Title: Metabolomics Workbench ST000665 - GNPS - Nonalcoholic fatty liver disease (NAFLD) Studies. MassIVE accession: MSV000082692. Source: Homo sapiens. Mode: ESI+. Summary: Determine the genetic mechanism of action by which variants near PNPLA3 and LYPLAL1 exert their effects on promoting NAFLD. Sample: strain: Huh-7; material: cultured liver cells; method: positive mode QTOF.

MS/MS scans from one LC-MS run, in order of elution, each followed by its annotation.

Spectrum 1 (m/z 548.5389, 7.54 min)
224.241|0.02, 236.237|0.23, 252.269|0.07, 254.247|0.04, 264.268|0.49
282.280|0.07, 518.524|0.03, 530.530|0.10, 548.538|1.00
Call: Composition C36H70NO2+; not identified further.
Annotated peaks: 236.237 C16H30N+ | 252.269 C17H34N+ | 254.247 C16H32NO+ | 264.268 C18H34N+ | 282.280 C18H36NO+ | 530.530 C36H68NO+ loss of H2O | 548.538 C36H70NO2+ (precursor)

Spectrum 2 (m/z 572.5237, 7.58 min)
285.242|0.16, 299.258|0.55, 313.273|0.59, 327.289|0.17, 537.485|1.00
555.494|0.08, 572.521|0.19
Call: Head-group and chain ions give diacylglycerol: DG 15:0_16:0, C34H66O5, [M+NH4]+.
Annotated peaks: 285.242 C17H33O3+ | 299.258 C18H35O3+ | 313.273 C19H37O3+ | 327.289 C20H39O3+ | 537.485 C34H65O4+ loss of H2O + NH3 | 572.521 C34H70NO5+ (precursor)

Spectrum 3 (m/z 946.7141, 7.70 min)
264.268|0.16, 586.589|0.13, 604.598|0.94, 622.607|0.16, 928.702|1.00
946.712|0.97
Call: Likely formula C52H99NO13 ([M+H]+, ion C52H100NO13+).
Annotated peaks: 264.268 C18H34N+ | 586.589 C40H76NO+ | 604.598 C40H78NO2+ | 928.702 C52H98NO12+ loss of H2O | 946.712 C52H100NO13+ (precursor)

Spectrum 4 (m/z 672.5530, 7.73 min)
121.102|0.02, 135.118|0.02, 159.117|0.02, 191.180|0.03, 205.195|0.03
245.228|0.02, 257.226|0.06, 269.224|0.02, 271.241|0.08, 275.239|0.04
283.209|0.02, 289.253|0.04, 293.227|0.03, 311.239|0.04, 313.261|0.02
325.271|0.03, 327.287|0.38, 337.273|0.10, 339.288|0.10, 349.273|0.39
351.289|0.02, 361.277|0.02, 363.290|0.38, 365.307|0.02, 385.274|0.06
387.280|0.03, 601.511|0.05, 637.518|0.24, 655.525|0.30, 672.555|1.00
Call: Level 3: DG 39:6 | C42H70O5 | [M+NH4]+. Only the total of carbons and double bonds is known.
Annotated peaks: 121.102 C9H13+ | 135.118 C10H15+ | 159.117 C12H15+ | 191.180 C14H23+ | 205.195 C15H25+ | 245.228 C18H29+ | 257.226 C19H29+ | 271.241 C20H31+ | 275.239 C19H31O+ | 289.253 C20H33O+ | 293.227 C22H29+ | 311.239 C22H31O+ | 327.287 C20H39O3+ | 337.273 C21H37O3+ | 339.288 C21H39O3+ | 349.273 C22H37O3+ | 351.289 C22H39O3+ | 363.290 C23H39O3+ | 365.307 C23H41O3+ | 385.274 C25H37O3+ | 637.518 C42H69O4+ loss of H2O + NH3 | 655.525 C42H71O5+ loss of NH3 | 672.555 C42H74NO5+ (precursor)

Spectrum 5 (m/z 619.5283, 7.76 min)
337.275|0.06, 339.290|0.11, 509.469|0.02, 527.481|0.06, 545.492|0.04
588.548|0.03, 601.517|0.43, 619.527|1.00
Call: Composition C39H71O5+; not identified further. Likely class: Glycerolipids.
Annotated peaks: 337.275 C21H37O3+ | 339.290 C21H39O3+ | 509.469 C36H61O+ | 527.481 C36H63O2+ loss of C3H8O3 | 545.492 C36H65O3+ loss of C3H6O2 | 601.517 C39H69O4+ loss of H2O | 619.527 C39H71O5+ (precursor)

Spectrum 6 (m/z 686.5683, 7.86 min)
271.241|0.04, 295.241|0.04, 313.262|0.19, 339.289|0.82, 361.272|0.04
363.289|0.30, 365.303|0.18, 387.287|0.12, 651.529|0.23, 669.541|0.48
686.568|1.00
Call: Composition C43H76NO5+; not identified further. Likely class: Glycerolipids.
Annotated peaks: 271.241 C20H31+ | 295.241 C22H31+ | 339.289 C21H39O3+ | 361.272 C23H37O3+ | 363.289 C23H39O3+ | 365.303 C23H41O3+ | 387.287 C25H39O3+ | 669.541 C43H73O5+ loss of NH3 | 686.568 C43H76NO5+ (precursor)

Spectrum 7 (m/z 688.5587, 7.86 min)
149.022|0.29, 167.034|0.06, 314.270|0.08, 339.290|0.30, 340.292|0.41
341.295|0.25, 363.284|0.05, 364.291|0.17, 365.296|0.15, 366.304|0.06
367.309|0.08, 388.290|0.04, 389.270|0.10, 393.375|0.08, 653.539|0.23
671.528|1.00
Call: No confident match or formula.

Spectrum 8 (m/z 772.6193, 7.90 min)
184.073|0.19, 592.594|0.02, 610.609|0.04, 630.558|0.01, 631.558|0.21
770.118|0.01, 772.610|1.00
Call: [M+H]+ of PC O-36:2, C44H86NO7P (rule-based lipid annotation). Only the total of carbons and double bonds is known.
Annotated peaks: 184.073 C5H15NO4P+ | 630.558 C37H77NO4P+
